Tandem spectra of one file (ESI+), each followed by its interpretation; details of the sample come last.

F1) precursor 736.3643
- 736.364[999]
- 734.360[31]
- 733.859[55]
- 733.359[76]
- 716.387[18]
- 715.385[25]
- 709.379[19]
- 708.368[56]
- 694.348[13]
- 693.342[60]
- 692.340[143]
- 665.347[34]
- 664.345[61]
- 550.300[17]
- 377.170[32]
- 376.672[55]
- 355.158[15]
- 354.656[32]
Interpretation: Ion C35H51N7NaO9+, likely [M+Na]+ of C35H51N7O9; structure open. Estimated probability 0.94. tR 3.6 min.
Peak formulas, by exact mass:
  694.348: C34H49N5NaO9+ (CH2N2 lost)
  708.368: C34H51N7NaO8+ (CO lost)
  736.364: C35H51N7NaO9+ precursor

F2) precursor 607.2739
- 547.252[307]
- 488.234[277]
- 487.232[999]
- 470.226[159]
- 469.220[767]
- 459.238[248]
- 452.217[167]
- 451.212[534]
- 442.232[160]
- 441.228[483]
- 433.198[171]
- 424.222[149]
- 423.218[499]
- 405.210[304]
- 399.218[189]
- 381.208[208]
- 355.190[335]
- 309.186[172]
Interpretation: Ion C31H43O12+, likely [M+H]+ of C31H42O12; structure open. Estimated probability 0.95. tR 3.7 min.
Peak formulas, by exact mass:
  309.186: C21H25O2+
  355.190: C22H27O4+
  381.208: C24H29O4+
  399.218: C24H31O5+
  405.210: C19H33O9+
  423.218: C26H31O5+ (C5H12O7 lost)
  441.228: C26H33O6+ (C5H10O6 lost)
  459.238: C26H35O7+ (C5H8O5 lost)
  469.220: C27H33O7+ (C4H10O5 lost)
  487.232: C27H35O8+ (C4H8O4 lost)
  547.252: C29H39O10+ (C2H4O2 lost)

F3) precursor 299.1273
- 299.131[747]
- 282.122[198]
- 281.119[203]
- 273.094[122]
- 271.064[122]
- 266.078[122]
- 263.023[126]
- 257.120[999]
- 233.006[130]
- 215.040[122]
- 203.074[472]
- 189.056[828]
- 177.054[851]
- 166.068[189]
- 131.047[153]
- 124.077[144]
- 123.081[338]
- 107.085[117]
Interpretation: Composition C18H19O4+; not identified further. Estimated probability 0.92. tR 4.2 min.
Peak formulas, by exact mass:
  107.085: C8H11+ (C10H8O4 lost)
  123.081: C8H11O+ (C10H8O3 lost)
  177.054: C10H9O3+ (C8H10O lost)
  189.056: C11H9O3+ (C7H10O lost)
  257.120: C16H17O3+ (C2H2O lost)
  281.119: C18H17O3+ (H2O lost)
  299.131: C18H19O4+ precursor

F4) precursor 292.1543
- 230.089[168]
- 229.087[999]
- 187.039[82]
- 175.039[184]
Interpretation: Ion C16H22NO4+, likely [M+NH4]+ of C16H18O4; structure open. Estimated probability 0.99. tR 4.5 min.
Peak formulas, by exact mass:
  175.039: C10H7O3+ (C6H15NO lost)
  229.087: C14H13O3+ (C2H9NO lost)

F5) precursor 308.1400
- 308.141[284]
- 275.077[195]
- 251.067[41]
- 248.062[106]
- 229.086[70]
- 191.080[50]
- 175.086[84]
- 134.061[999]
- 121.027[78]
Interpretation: Ion C18H18N3O2+, likely [M+H]+ of C18H17N3O2; structure open. Estimated probability 0.93. tR 4.7 min.
Peak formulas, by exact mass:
  134.061: C8H8NO+ (C10H10N2O lost)
  175.086: C10H11N2O+ (C8H7NO lost)
  308.141: C18H18N3O2+ precursor
Possible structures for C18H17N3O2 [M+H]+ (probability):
  Anitrazafen, COc1ccc(-c2nnc(C)nc2-c2ccc(OC)cc2)cc1, p=0.36
  CNc1ccccc1C(=O)NCC(=O)c1c[nH]c2ccccc12 (in silico), p=0.07
  something else, p=0.57

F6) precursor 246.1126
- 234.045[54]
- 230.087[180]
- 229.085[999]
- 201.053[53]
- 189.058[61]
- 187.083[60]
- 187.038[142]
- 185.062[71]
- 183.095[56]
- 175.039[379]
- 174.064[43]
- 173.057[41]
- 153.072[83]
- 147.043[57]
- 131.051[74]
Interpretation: Composition C14H16NO3+; not identified further. Estimated probability 1.00. tR 4.7 min.
Peak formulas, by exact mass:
  147.043: C9H7O2+ (C5H9NO lost)
  175.039: C10H7O3+ (C4H9N lost)
  185.062: C12H9O2+ (C2H7NO lost)
  229.085: C14H13O3+ (NH3 lost)
Possible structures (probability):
  Seselin, CC1(C)C=Cc2c(ccc3ccc(=O)oc23)O1 as [M+NH4]+, p=0.09
  3-amino-2,2-dimethyl-3,4-dihydropyrano[3,2-g]chromen-8-one, CC1(C)Oc2cc3oc(=O)ccc3cc2CC1N as [M+H]+, p=0.08
  2,2-dimethylpyrano[3,2-h]chromen-9-one, CC1(C)C=Cc2ccc3ccc(=O)oc3c2O1 as [M+NH4]+, p=0.04
  angenomalin, C=C(C)C1Cc2c(ccc3ccc(=O)oc23)O1 as [M+NH4]+, p=0.03
  something else, p=0.76

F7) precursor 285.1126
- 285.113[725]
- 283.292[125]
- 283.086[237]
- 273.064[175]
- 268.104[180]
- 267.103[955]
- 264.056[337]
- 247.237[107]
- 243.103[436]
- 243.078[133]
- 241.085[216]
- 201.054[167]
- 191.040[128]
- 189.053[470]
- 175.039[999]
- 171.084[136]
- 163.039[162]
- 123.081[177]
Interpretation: Composition C17H17O4+; not identified further. Estimated probability 0.91. tR 5.1 min.
Peak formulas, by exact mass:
  123.081: C8H11O+ (C9H6O3 lost)
  163.039: C9H7O3+ (C8H10O lost)
  175.039: C10H7O3+ (C7H10O lost)
  201.054: C12H9O3+ (C5H8O lost)
  241.085: C15H13O3+ (C2H4O lost)
  243.103: C15H15O3+ (C2H2O lost)
  267.103: C17H15O3+ (H2O lost)
  285.113: C17H17O4+ precursor

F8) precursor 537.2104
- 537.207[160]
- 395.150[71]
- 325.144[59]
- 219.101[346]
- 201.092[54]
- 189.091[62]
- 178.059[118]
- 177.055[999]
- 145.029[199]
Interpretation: Ion C30H33O9+, likely [M+H]+ of C30H32O9; structure open. Estimated probability 0.96. tR 5.3 min.
Peak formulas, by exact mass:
  145.029: C9H5O2+
  177.055: C10H9O3+
  189.091: C12H13O2+
  201.092: C13H13O2+
  219.101: C13H15O3+
  325.144: C20H21O4+
  395.150: C23H23O6+ (C7H10O3 lost)
Possible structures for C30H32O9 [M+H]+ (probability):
  9-O-Feruloyllariciresinol, COc1cc(C=CC(=O)OCC2C(Cc3ccc(O)c(OC)c3)COC2c2ccc(O)c(OC)c2)ccc1O, p=0.44
  COc1cc(C=CC(=O)OCC2C(CO)Cc3cc(OC)c(O)cc3C2c2ccc(O)c(OC)c2)ccc1O, p=0.11
  something else, p=0.45

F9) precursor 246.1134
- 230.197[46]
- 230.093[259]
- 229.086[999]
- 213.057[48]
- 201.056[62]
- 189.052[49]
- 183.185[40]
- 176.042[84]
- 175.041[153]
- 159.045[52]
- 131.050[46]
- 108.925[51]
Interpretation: Composition C14H16NO3+; not identified further. Estimated probability 1.00. tR 5.5 min.
Peak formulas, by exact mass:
  131.050: C9H7O+ (C5H9NO2 lost)
  159.045: C10H7O2+ (C4H9NO lost)
  175.041: C10H7O3+ (C4H9N lost)
  201.056: C12H9O3+ (C2H7N lost)
  229.086: C14H13O3+ (NH3 lost)
Possible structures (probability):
  Seselin, CC1(C)C=Cc2c(ccc3ccc(=O)oc23)O1 as [M+NH4]+, p=0.09
  3-amino-2,2-dimethyl-3,4-dihydropyrano[3,2-g]chromen-8-one, CC1(C)Oc2cc3oc(=O)ccc3cc2CC1N as [M+H]+, p=0.08
  2,2-dimethylpyrano[3,2-h]chromen-9-one, CC1(C)C=Cc2ccc3ccc(=O)oc3c2O1 as [M+NH4]+, p=0.04
  angenomalin, C=C(C)C1Cc2c(ccc3ccc(=O)oc23)O1 as [M+NH4]+, p=0.03
  something else, p=0.76

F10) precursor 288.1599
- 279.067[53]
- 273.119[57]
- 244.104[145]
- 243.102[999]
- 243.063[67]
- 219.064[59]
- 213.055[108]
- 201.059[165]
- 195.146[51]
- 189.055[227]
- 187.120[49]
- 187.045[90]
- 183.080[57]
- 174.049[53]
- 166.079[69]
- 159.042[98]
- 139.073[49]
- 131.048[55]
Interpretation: Composition C17H22NO3+; not identified further. Estimated probability 0.93. tR 6.1 min.
Peak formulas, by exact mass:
  131.048: C9H7O+ (C8H15NO2 lost)
  183.080: C13H11O+ (C4H11NO2 lost)
  189.055: C11H9O3+ (C6H13N lost)
  243.102: C15H15O3+ (C2H7N lost)

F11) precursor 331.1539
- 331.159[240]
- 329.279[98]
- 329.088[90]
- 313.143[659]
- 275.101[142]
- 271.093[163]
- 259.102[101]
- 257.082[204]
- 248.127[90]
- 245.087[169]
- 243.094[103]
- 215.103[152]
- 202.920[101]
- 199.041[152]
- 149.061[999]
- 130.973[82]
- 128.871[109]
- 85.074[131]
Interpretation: Composition C19H23O5+; not identified further. Estimated probability 0.91. tR 6.2 min.
Peak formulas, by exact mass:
  149.061: C9H9O2+ (C10H14O3 lost)
  199.041: C12H7O3+ (C7H16O2 lost)
  257.082: C15H13O4+ (C4H10O lost)
  313.143: C19H21O4+ (H2O lost)
  331.159: C19H23O5+ precursor

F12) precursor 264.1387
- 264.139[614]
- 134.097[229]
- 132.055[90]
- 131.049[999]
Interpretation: Composition C18H18NO+; not identified further. Estimated probability 0.97. tR 6.3 min.
Peak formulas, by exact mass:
  131.049: C9H7O+ (C9H11N lost)
  134.097: C9H12N+ (C9H6O lost)
  264.139: C18H18NO+ precursor

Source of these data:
Source: Citrus sinensis
MS platform: maXis 4G
Preparation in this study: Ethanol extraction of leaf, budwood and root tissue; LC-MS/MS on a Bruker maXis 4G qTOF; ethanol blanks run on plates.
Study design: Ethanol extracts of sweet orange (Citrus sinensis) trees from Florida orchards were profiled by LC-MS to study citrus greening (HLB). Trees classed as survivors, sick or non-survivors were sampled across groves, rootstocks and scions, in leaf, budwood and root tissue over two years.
Strain: Ruby Red scion
Disease rating: 2
Genotype: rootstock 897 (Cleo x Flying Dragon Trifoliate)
Health: Survivor
Extract: ethanol
Material: Roots
Setting: orchard grove
Project: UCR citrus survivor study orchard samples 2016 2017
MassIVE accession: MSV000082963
